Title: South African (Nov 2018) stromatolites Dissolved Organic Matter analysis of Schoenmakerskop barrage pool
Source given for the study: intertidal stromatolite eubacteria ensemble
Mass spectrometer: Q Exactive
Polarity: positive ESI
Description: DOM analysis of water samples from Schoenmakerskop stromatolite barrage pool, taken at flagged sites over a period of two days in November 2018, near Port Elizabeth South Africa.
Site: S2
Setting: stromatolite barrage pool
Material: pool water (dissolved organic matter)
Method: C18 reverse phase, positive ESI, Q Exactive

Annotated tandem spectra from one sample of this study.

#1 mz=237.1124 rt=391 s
- large, over 40%: 154.0651, 219.1017 [C13H15O3+ (H2O lost)]
- medium, 10 to 40%: 149.0961 [C10H13O+ (C3H4O3 lost)], 175.0753 [C11H11O2+ (C2H6O2 lost)], 177.0910 [C11H13O2+ (C2H4O2 lost)], 181.0751, 191.1064 [C12H15O2+ (CH2O2 lost)], 191.1428, 219.1359, 237.1115 [precursor]
Annotation?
The ion is C13H17O4+. (p = 0.99)

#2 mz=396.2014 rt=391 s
- large, over 40%: 131.0703 [C6H11O3+], 315.1592 [C19H23O4+ (CH7NO3 lost)], 333.1700 [C19H25O5+ (CH5NO2 lost)], 343.1541 [C20H23O5+ (2 H2O + NH3 lost)], 361.1645 [C20H25O6+ (H2O + NH3 lost)], 379.1755 [C20H27O7+ (NH3 lost)], 396.2070
- medium, 10 to 40%: 297.1486 [C19H21O3+ (CH9NO4 lost)], 301.1433 [C18H21O4+ (C2H9NO3 lost)], 379.1365
Which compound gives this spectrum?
C20H30NO7+; most likely C20H26O7 as [M+NH4]+. No structure assigned. (p = 0.93)

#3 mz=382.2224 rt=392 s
- large, over 40%: 95.0855 [C7H11+], 123.0804 [C8H11O+], 151.0753 [C9H11O2+]
- medium, 10 to 40%: 109.0648 [C7H9O+], 127.0389 [C6H7O3+], 163.1118 [C11H15O+], 173.0961 [C12H13O+], 179.1065 [C11H15O2+], 191.1065 [C12H15O2+], 197.1169 [C11H17O3+]
Identity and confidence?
C20H32NO6+; most likely C20H28O6 as [M+NH4]+. No structure assigned. (p = 0.97)

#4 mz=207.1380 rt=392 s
- large, over 40%: 137.0960 [C9H13O+ (C4H6O lost)]
- medium, 10 to 40%: 109.0648 [C7H9O+ (C6H10O lost)], 123.0803 [C8H11O+ (C5H8O lost)], 147.1167 [C11H15+ (C2H4O2 lost)], 149.0961 [C10H13O+ (C3H6O lost)], 165.1273 [C11H17O+ (C2H2O lost)], 207.1377 [precursor]
- small, up to 10%: 107.0855 [C8H11+], 119.0855 [C9H11+ (C4H8O2 lost)], 189.1272 [C13H17O+ (H2O lost)]
Identity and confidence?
The ion is C13H19O2+. (p = 0.99)

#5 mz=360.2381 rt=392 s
- large, over 40%: 86.0965 [C5H12N+], 296.2221 [C17H30NO3+ (CH2O2 + H2O lost)]
- medium, 10 to 40%: 81.0701 [C6H9+], 95.0855 [C7H11+], 132.1019 [C6H14NO2+], 147.1168 [C11H15+], 175.1116 [C12H15O+], 260.2008 [C17H26NO+], 324.2178, 342.2279 [C18H32NO5+ (H2O lost)]
Best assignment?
C18H34NO6+; most likely C18H33NO6 as [M+H]+. No structure assigned. Class: Carboxylic acids and derivatives. (p = 0.97)

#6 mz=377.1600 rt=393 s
- large, over 40%: 377.1583 [precursor]
- medium, 10 to 40%: 107.0855 [C8H11+], 109.0648 [C7H9O+], 267.1379 [C18H19O2+], 285.1487 [C18H21O3+ (C2H4O4 lost)], 299.1284 [C18H19O4+ (C2H6O3 lost)], 313.1432 [C19H21O4+ (CH2O2 + H2O lost)], 331.1546 [C19H23O5+ (CH2O2 lost)], 359.1488 [C20H23O6+ (H2O lost)], 359.1865
Identity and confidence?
The ion is C20H25O7+. (p = 1.00)

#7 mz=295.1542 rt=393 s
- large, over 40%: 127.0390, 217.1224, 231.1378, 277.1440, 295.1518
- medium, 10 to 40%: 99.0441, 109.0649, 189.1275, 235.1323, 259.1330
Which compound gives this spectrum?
Not annotated.

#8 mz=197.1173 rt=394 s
- large, over 40%: 137.0960 [C9H13O+ (C2H4O2 lost)], 179.1066 [C11H15O2+ (H2O lost)], 197.1170 [precursor]
- medium, 10 to 40%: 95.0491 [C6H7O+], 97.0648 [C6H9O+], 109.1012 [C8H13+ (C3H4O3 lost)], 119.0855 [C9H11+ (C2H6O3 lost)], 123.0804 [C8H11O+ (C3H6O2 lost)], 133.1011 [C10H13+ (CH2O2 + H2O lost)], 165.0911 [C10H13O2+ (CH4O lost)]
What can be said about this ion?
The ion is C11H17O3+. (p = 1.00)
